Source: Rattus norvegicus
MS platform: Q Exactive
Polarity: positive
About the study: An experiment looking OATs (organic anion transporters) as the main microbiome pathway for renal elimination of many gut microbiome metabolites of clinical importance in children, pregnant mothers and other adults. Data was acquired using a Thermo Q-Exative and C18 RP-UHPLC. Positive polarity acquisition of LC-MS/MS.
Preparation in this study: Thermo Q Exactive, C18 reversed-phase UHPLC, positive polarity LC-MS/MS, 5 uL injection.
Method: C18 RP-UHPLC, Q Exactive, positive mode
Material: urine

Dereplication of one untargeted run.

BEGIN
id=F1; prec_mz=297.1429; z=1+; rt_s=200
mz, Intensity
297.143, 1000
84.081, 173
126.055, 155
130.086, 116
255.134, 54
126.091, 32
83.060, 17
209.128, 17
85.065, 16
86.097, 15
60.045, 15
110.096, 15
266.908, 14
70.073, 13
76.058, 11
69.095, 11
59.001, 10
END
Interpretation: Likely formula C14H20N2O5 ([M+H]+, ion C14H21N2O5+). Likely class: Carboxylic acids and derivatives. Confidence 0.96.
Assigned peaks: 60.045 C2H6NO+ | 83.060 C4H7N2+ | 84.081 C5H10N+ | 85.065 C5H9O+ | 86.097 C5H12N+ | 110.096 C7H12N+ | 126.055 C6H8NO2+ | 126.091 C7H12NO+ | 130.086 C6H12NO2+ | 209.128 C11H17N2O2+ | 255.134 C12H19N2O4+ | 297.143 C14H21N2O5+ (precursor)
Chance of each structure: CC(=O)NC(CCCCn1ccc(=O)c(O)c1C)C(=O)O as [M+H]+ (in silico) (7%) | CC(=O)NC(CCCC[n+]1cc(O)cc(CO)c1)C(=O)O as [M]+ (6%) | CC(=O)NC(CCCCn1cc(O)c(=O)cc1C)C(=O)O as [M+H]+ (in silico) (5%) | something else (82%)

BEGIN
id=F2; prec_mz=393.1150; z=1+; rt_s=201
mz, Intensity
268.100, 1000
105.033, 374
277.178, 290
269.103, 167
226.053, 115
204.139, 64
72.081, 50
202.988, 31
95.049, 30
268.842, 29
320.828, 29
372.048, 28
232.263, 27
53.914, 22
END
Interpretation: Likely formula C15H24N2O6S2 ([M+H]+, ion C15H25N2O6S2+). Confidence 0.95.
Assigned peaks: 72.081 C4H10N+ | 105.033 C7H5O+ | 204.139 C13H18NO+ | 226.053 C10H12NO3S+ | 268.100 C13H18NO3S+
Chance of each structure for C15H24N2O6S2 [M+H]+: CCCN(CCC)S(=O)(=O)c1ccc(C(=O)NCCS(=O)(=O)O)cc1 (in silico) (23%) | something else (77%)

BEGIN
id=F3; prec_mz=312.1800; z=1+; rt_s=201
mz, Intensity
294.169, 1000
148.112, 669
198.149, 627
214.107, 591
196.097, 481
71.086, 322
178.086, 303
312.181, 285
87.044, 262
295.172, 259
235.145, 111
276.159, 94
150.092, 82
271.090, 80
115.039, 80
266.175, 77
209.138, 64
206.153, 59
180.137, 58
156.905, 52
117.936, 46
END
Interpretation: Ion formula C16H26NO5+; adduct and structure open. Confidence 0.99.
Assigned peaks: 71.086 C5H11+ | 87.044 C4H7O2+ | 115.039 C5H7O3+ | 148.112 C10H14N+ | 150.092 C9H12NO+ | 178.086 C10H12NO2+ | 180.137 C11H18NO+ | 196.097 C10H14NO3+ | 198.149 C11H20NO2+ | 206.153 C13H20NO+ | 209.138 C9H21O5+ | 214.107 C10H16NO4+ | 266.175 C15H24NO3+ | 276.159 C16H22NO3+ | 294.169 C16H24NO4+ | 312.181 C16H26NO5+ (precursor)

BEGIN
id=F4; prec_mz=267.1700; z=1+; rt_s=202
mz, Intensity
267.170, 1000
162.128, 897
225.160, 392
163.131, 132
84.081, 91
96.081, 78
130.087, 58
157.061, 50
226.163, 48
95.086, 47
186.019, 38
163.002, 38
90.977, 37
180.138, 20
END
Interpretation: Ion formula C14H23N2O3+; adduct and structure open. Confidence 0.97.
Assigned peaks: 84.081 C5H10N+ | 95.086 C7H11+ | 96.081 C6H10N+ | 130.087 C6H12NO2+ | 157.061 C6H9N2O3+ | 162.128 C11H16N+ | 225.160 C12H21N2O2+ | 267.170 C14H23N2O3+ (precursor)

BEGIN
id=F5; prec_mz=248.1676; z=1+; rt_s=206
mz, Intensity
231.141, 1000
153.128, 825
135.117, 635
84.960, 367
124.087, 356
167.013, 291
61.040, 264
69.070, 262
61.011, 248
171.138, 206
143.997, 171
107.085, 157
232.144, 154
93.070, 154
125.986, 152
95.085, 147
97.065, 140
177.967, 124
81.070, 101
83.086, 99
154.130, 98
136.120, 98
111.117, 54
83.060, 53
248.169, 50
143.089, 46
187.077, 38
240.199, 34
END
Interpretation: Ion formula C12H26NO2S+; adduct and structure open. Confidence 0.98.
Assigned peaks: 61.011 C2H5S+ | 69.070 C5H9+ | 81.070 C6H9+ | 83.086 C6H11+ | 93.070 C7H9+ | 95.085 C7H11+ | 97.065 C6H9O+ | 107.085 C8H11+ | 111.117 C8H15+ | 135.117 C10H15+ | 143.089 C8H15S+ | 153.128 C10H17O+ | 171.138 C10H19O2+ | 231.141 C12H23O2S+ | 248.169 C12H26NO2S+ (precursor)

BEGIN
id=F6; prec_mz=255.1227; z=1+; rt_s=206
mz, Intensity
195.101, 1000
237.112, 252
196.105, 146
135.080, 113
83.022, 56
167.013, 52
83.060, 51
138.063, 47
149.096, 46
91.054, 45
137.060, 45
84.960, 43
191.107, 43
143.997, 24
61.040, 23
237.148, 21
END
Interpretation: Likely formula C13H18O5 ([M+H]+, ion C13H19O5+). Confidence 0.95.
Assigned peaks: 91.054 C7H7+ | 135.080 C9H11O+ | 137.060 C8H9O2+ | 149.096 C10H13O+ | 191.107 C12H15O2+ | 195.101 C11H15O3+ | 237.112 C13H17O4+
Chance of each structure for C13H18O5 [M+H]+: 3,4-dimethyl-5-carboxyethyl-2-furanbutanoic acid, Cc1c(CCCC(=O)O)oc(CCC(=O)O)c1C (49%) | 4-methyl-5-carboxyethyl-2-furanpentanoic acid, Cc1cc(CCCCC(=O)O)oc1CCC(=O)O (11%) | something else (40%)

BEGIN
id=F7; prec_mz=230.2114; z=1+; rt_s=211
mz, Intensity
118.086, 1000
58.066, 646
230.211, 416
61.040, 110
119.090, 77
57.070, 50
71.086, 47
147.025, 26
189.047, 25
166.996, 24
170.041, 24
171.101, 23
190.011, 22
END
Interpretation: Ion formula C13H28NO2+; adduct and structure open. Confidence 1.00.
Assigned peaks: 57.070 C4H9+ | 58.066 C3H8N+ | 71.086 C5H11+ | 118.086 C5H12NO2+ | 230.211 C13H28NO2+ (precursor)
Chance of each structure for C13H28NO2 [M]+: (2-methoxy-2-oxoethyl)-dimethyl-octylazanium, CCCCCCCC[N+](C)(C)CC(=O)OC (25%) | something else (75%)

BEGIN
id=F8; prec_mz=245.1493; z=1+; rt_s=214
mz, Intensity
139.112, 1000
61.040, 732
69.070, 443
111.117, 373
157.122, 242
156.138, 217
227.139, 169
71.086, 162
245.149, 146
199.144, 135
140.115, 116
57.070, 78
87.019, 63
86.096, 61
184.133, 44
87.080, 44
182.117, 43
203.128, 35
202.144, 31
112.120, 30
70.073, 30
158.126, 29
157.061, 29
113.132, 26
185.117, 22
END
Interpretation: Ion formula C11H21N2O4+; adduct and structure open. Likely class: Carboxylic acids and derivatives. Confidence 1.00.
Assigned peaks: 57.070 C4H9+ | 69.070 C5H9+ | 71.086 C5H11+ | 86.096 C5H12N+ | 87.019 C2H3N2O2+ | 87.080 C5H11O+ | 111.117 C8H15+ | 139.112 C9H15O+ | 156.138 C9H18NO+ | 157.122 C9H17O2+ | 182.117 C10H16NO2+ | 184.133 C10H18NO2+ | 199.144 C10H19N2O2+ | 227.139 C11H19N2O3+ | 245.149 C11H21N2O4+ (precursor)
